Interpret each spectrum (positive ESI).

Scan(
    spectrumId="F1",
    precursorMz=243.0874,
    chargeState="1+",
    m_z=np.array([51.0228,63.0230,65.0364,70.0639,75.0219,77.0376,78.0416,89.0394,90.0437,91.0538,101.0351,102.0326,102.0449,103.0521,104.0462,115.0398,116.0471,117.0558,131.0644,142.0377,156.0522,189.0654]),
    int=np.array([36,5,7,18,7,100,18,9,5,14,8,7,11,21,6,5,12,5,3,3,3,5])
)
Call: Level 3: C12H10N4O2 | [M+H]+ | lumichrome or isomer | Cc1cc2nc3nc(O)nc(O)c3nc2cc1C. Compound class: Organoheterocyclic compounds > Pteridines and derivatives. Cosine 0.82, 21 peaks. tR 82 s.
Annotated peaks: m/z 51.0228 C4H3+; m/z 63.0230 C5H3+; m/z 77.0376 C6H5+; m/z 89.0394 C7H5+; m/z 91.0538 C7H7+; m/z 101.0351 C3H5N2O2+; m/z 102.0326 C7H4N+

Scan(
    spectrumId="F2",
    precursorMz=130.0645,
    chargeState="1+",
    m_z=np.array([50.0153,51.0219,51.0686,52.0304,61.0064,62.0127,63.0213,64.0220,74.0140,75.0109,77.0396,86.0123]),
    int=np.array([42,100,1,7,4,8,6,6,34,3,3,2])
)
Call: Quinoline, C9H7N, [M+H]+, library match (level 2). SMILES c1ccc2ncccc2c1. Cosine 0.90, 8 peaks. tR 82 s.
Annotated peaks: m/z 51.0219 C4H3+ (C5H5N lost); m/z 63.0213 C5H3+ (C4H5N lost); m/z 77.0396 C6H5+ phenyl

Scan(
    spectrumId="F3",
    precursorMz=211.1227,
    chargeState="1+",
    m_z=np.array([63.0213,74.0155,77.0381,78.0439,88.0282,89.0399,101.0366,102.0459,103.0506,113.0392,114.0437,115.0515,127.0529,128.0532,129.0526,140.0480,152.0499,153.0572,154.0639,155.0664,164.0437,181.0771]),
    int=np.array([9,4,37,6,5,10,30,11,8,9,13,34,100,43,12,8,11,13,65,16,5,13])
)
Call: Likely formula C14H14N2 ([M+H]+, ion C14H15N2+). Estimated probability 0.95. tR 83 s.
Annotated peaks: m/z 63.0213 C5H3+; m/z 77.0381 C6H5+; m/z 89.0399 C7H5+; m/z 101.0366 C8H5+; m/z 113.0392 C9H5+ (C5H10N2 lost); m/z 127.0529 C10H7+ (C4H8N2 lost); m/z 140.0480 C10H6N+ (C4H9N lost); m/z 152.0499 C11H6N+ (C3H9N lost); m/z 154.0639 C11H8N+ (C3H7N lost); m/z 181.0771 C12H9N2+ (C2H6 lost)
Ranked candidates for C14H14N2 [M+H]+: 1-propyl-9H-pyrido[3,4-b]indole, CCCc1nccc2c1[nH]c1ccccc12: 0.41; not listed: 0.59

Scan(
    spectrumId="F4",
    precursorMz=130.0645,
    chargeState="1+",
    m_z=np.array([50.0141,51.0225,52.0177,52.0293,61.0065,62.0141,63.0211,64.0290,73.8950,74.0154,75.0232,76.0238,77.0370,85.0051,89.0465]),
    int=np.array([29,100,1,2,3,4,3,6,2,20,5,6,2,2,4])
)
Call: [M+H]+, C9H7N, c1ccc2ncccc2c1, Quinoline [level 2] Regioisomers cannot be ruled out by MS2. Belongs to Quinolines and derivatives. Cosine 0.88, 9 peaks. tR 83 s.
Annotated peaks: m/z 51.0225 C4H3+ (C5H5N lost); m/z 77.0370 C6H5+ phenyl

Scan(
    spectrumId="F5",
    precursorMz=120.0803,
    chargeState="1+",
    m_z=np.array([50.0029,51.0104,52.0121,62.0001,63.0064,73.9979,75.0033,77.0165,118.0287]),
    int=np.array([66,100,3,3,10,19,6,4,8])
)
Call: Ion formula C8H10N+; adduct and structure open. Estimated probability 0.99. tR 84 s.
Annotated peaks: m/z 50.0029 C3N+ (C5H10 lost)

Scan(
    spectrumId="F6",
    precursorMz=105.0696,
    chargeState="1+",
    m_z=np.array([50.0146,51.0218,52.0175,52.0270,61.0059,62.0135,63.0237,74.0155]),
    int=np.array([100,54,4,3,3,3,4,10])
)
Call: Ion formula C8H9+; adduct and structure open. Estimated probability 1.00. tR 89 s.
Annotated peaks: m/z 51.0218 C4H3+ (C4H6 lost); m/z 63.0237 C5H3+ (C3H6 lost)

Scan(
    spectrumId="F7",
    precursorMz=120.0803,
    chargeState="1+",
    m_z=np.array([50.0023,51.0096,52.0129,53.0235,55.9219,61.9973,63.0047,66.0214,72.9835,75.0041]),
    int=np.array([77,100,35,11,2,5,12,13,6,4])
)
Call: Ion formula C8H10N+; adduct and structure open. Estimated probability 0.99. tR 92 s.
Annotated peaks: m/z 50.0023 C3N+ (C5H10 lost)

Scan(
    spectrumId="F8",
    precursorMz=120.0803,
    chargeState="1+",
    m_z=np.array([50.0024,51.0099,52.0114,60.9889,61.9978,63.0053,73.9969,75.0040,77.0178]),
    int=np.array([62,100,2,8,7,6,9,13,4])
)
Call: Ion formula C8H10N+; adduct and structure open. Estimated probability 0.99. tR 92 s.
Annotated peaks: m/z 50.0024 C3N+ (C5H10 lost)

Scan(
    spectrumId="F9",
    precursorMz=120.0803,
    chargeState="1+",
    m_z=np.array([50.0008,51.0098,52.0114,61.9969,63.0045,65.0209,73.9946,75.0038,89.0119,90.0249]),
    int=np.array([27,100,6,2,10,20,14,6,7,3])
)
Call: Ion formula C8H10N+; adduct and structure open. Estimated probability 0.99. tR 93 s.
Annotated peaks: m/z 50.0008 C3N+ (C5H10 lost)

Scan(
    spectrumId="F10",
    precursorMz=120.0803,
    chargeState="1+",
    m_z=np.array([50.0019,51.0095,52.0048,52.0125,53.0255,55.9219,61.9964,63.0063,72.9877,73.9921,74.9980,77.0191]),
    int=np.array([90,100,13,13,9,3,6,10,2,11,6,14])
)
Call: Ion formula C8H10N+; adduct and structure open. Estimated probability 0.99. tR 94 s.
Annotated peaks: m/z 50.0019 C3N+ (C5H10 lost)

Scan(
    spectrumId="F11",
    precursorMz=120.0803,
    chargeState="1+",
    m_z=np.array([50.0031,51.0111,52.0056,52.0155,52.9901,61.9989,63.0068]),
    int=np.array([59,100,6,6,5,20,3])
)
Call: Ion formula C8H10N+; adduct and structure open. Estimated probability 0.99. tR 95 s.
Annotated peaks: m/z 50.0031 C3N+ (C5H10 lost)

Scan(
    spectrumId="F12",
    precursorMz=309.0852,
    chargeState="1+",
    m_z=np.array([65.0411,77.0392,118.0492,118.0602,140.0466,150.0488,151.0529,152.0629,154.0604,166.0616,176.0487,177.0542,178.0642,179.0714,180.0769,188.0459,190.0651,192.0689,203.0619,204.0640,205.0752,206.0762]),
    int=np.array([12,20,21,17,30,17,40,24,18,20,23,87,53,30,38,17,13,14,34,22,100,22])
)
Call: Likely formula C17H12N2O4 ([M+H]+, ion C17H13N2O4+). Estimated probability 0.93. tR 98 s.
Annotated peaks: m/z 77.0392 C6H5+; m/z 151.0529 C12H7+; m/z 177.0542 C10H9O3+; m/z 178.0642 C13H8N+; m/z 190.0651 C14H8N+; m/z 204.0640 C11H10NO3+; m/z 205.0752 C14H9N2+
Ranked candidates for C17H12N2O4 [M+H]+: Flazin, O=C(O)c1cc2c([nH]c3ccccc32)c(-c2ccc(CO)o2)n1: 0.36; O=C(O)C(=Cc1c[nH]c2ncccc12)c1ccc2c(c1)OCO2: 0.04; not listed: 0.60

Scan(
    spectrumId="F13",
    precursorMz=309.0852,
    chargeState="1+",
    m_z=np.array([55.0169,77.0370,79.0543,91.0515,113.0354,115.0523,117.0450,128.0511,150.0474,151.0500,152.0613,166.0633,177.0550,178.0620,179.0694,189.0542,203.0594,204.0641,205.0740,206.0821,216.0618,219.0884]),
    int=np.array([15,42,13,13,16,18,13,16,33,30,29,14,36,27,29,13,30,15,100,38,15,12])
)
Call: Likely formula C17H12N2O4 ([M+H]+, ion C17H13N2O4+). Estimated probability 0.92. tR 98 s.
Annotated peaks: m/z 55.0169 C3H3O+; m/z 77.0370 C6H5+; m/z 79.0543 C6H7+; m/z 113.0354 C4H5N2O2+; m/z 115.0523 C9H7+; m/z 117.0450 C7H5N2+; m/z 151.0500 C7H7N2O2+; m/z 166.0633 C12H8N+; m/z 177.0550 C10H9O3+; m/z 189.0542 C11H9O3+; m/z 204.0641 C11H10NO3+; m/z 205.0740 C14H9N2+
Ranked candidates for C17H12N2O4 [M+H]+: Flazin, O=C(O)c1cc2c([nH]c3ccccc32)c(-c2ccc(CO)o2)n1: 0.36; O=C(O)C(=Cc1c[nH]c2ncccc12)c1ccc2c(c1)OCO2: 0.04; not listed: 0.60

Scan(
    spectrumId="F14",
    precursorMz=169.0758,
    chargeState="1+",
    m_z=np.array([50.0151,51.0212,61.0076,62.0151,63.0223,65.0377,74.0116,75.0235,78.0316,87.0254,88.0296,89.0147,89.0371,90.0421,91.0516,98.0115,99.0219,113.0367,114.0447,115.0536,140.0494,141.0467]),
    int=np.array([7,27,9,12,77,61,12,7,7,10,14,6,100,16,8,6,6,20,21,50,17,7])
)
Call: Ion formula C11H9N2+; adduct and structure open. Estimated probability 1.00. tR 99 s.
Annotated peaks: m/z 51.0212 C4H3+; m/z 63.0223 C5H3+; m/z 65.0377 C5H5+; m/z 89.0371 C7H5+ (C4H4N2 lost); m/z 113.0367 C9H5+ (C2H4N2 lost); m/z 115.0536 C9H7+ (C2H2N2 lost); m/z 140.0494 C10H6N+ (CH3N lost)

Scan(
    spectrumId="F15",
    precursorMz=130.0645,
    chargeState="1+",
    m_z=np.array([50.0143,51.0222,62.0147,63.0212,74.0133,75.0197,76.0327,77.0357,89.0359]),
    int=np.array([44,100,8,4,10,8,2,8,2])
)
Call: Putatively Quinoline (C9H7N, [M+H]+): c1ccc2ncccc2c1. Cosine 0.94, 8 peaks. tR 99 s.
Annotated peaks: m/z 51.0222 C4H3+ (C5H5N lost); m/z 63.0212 C5H3+ (C4H5N lost)

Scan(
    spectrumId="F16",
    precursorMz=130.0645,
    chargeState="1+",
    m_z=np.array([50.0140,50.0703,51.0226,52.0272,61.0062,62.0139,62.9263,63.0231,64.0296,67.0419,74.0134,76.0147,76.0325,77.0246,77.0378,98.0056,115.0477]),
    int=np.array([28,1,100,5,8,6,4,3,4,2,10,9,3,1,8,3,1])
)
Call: Putatively Quinoline (C9H7N, [M+H]+): c1ccc2ncccc2c1 Stereochemistry is not determined. Class: Organoheterocyclic compounds > Quinolines and derivatives. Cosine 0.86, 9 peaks. tR 99 s.
Annotated peaks: m/z 51.0226 C4H3+ (C5H5N lost); m/z 63.0231 C5H3+ (C4H5N lost); m/z 77.0378 C6H5+ phenyl

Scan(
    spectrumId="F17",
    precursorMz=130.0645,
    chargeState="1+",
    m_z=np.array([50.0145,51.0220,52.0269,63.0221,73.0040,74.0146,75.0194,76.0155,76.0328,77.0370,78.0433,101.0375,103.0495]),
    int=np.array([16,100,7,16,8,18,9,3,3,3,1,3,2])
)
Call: Ion formula C9H8N+; adduct and structure open. Class: Quinolines and derivatives. Estimated probability 0.99. tR 101 s.
Annotated peaks: m/z 51.0220 C4H3+ (C5H5N lost); m/z 63.0221 C5H3+ (C4H5N lost)

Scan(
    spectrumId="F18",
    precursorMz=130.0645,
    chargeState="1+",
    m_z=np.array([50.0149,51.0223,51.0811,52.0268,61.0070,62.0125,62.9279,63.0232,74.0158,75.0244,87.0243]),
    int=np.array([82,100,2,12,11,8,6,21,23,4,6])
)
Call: Quinoline, C9H7N, [M+H]+, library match (level 2). SMILES c1ccc2ncccc2c1. (Organoheterocyclic compounds / Quinolines and derivatives). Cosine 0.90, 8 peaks. tR 102 s.
Annotated peaks: m/z 51.0223 C4H3+ (C5H5N lost); m/z 63.0232 C5H3+ (C4H5N lost)

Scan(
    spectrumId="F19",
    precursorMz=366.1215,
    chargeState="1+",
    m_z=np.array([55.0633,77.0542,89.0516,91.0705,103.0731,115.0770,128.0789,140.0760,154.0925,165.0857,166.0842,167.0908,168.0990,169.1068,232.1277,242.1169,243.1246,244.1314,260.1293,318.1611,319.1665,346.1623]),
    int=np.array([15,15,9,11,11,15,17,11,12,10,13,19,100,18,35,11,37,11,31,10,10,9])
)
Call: No annotation. tR 103 s.

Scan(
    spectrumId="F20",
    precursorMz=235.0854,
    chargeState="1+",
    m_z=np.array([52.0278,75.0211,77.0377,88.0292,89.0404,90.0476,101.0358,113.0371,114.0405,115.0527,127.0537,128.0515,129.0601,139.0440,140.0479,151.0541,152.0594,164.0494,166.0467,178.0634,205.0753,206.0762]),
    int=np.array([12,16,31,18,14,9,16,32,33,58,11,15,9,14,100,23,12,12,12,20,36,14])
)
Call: Likely formula C15H10N2O ([M+H]+, ion C15H11N2O+). Estimated probability 0.91. tR 104 s.
Annotated peaks: m/z 77.0377 C6H5+; m/z 113.0371 C9H5+; m/z 115.0527 C9H7+; m/z 127.0537 C10H7+; m/z 140.0479 C10H6N+ (C5H5NO lost); m/z 151.0541 C12H7+ (C3H4N2O lost); m/z 178.0634 C13H8N+ (C2H3NO lost); m/z 205.0753 C14H9N2+ (CH2O lost)
Ranked candidates for C15H10N2O [M+H]+: Cc1cc(=O)c2nccc3c4ccccc4n1c23: 0.17; not listed: 0.83

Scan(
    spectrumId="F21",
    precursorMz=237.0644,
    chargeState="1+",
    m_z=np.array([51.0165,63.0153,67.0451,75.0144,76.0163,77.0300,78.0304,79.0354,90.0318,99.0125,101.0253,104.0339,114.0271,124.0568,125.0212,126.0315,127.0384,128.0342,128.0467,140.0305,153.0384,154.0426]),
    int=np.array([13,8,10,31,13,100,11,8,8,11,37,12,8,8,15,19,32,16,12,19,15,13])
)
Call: Formula only (level 4): C9H11F3N2S, [M+H]+. tR 108 s.
Annotated peaks: m/z 124.0568 C7H7FN+; m/z 125.0212 C4H7F2S+; m/z 127.0384 C4H9F2S+; m/z 128.0342 C3H8F2NS+; m/z 140.0305 C7H4F2N+ (C2H8FNS lost)

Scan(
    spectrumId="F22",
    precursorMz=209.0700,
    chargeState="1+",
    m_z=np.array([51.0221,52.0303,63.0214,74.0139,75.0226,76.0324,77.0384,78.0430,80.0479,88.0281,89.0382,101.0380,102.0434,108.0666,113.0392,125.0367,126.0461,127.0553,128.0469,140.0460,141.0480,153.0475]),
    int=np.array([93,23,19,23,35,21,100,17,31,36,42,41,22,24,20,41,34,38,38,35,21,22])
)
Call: Formula C13H8N2O ([M+H]+), rings plus double bonds: 11. No structure assigned. tR 108 s.
Annotated peaks: m/z 51.0221 C4H3+; m/z 63.0214 C5H3+; m/z 77.0384 C6H5+; m/z 89.0382 C7H5+; m/z 101.0380 C8H5+; m/z 113.0392 C9H5+ (C4H4N2O lost); m/z 127.0553 C10H7+ (C3H2N2O lost)

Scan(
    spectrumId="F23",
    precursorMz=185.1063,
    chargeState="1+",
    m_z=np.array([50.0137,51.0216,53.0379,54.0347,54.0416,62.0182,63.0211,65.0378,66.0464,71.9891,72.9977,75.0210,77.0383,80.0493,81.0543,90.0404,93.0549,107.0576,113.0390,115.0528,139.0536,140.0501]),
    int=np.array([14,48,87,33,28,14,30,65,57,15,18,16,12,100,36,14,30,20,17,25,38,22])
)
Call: Likely formula C12H12N2 ([M+H]+, ion C12H13N2+). Estimated probability 0.97. tR 110 s.
Annotated peaks: m/z 51.0216 C4H3+; m/z 53.0379 C4H5+; m/z 54.0347 C3H4N+; m/z 65.0378 C5H5+; m/z 77.0383 C6H5+; m/z 80.0493 C5H6N+; m/z 113.0390 C9H5+ (C3H8N2 lost); m/z 115.0528 C9H7+ (C3H6N2 lost); m/z 139.0536 C11H7+ (CH6N2 lost); m/z 140.0501 C10H6N+ (C2H7N lost)

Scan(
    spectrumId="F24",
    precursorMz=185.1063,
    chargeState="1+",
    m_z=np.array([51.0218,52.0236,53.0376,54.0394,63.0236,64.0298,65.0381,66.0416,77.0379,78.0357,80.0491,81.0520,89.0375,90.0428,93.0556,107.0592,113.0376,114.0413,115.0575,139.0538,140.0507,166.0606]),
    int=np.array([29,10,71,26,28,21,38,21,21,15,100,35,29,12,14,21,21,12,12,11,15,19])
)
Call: Likely formula C12H12N2 ([M+H]+, ion C12H13N2+). Estimated probability 0.98. tR 111 s.
Annotated peaks: m/z 51.0218 C4H3+; m/z 53.0376 C4H5+; m/z 63.0236 C5H3+; m/z 65.0381 C5H5+; m/z 77.0379 C6H5+; m/z 80.0491 C5H6N+; m/z 89.0375 C7H5+ (C5H8N2 lost); m/z 107.0592 C6H7N2+ (C6H6 lost); m/z 113.0376 C9H5+ (C3H8N2 lost); m/z 139.0538 C11H7+ (CH6N2 lost)

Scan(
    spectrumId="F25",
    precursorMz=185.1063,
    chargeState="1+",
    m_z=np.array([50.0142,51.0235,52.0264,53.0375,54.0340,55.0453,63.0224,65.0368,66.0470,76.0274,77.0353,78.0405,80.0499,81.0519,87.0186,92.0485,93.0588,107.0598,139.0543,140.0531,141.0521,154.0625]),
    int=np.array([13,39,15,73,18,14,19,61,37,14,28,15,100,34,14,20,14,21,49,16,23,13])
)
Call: Likely formula C12H12N2 ([M+H]+, ion C12H13N2+). Estimated probability 0.96. tR 113 s.
Annotated peaks: m/z 51.0235 C4H3+; m/z 53.0375 C4H5+; m/z 54.0340 C3H4N+; m/z 63.0224 C5H3+; m/z 65.0368 C5H5+; m/z 80.0499 C5H6N+; m/z 92.0485 C6H6N+ (C6H7N lost); m/z 107.0598 C6H7N2+ (C6H6 lost); m/z 139.0543 C11H7+ (CH6N2 lost)

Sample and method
Sample origin: Antarctic bacteria
MS platform: Agilent QTOF
Medium: M2
Title: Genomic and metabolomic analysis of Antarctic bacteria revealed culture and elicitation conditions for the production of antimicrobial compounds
Tags: Metabolome, Antarctic, Bacteria
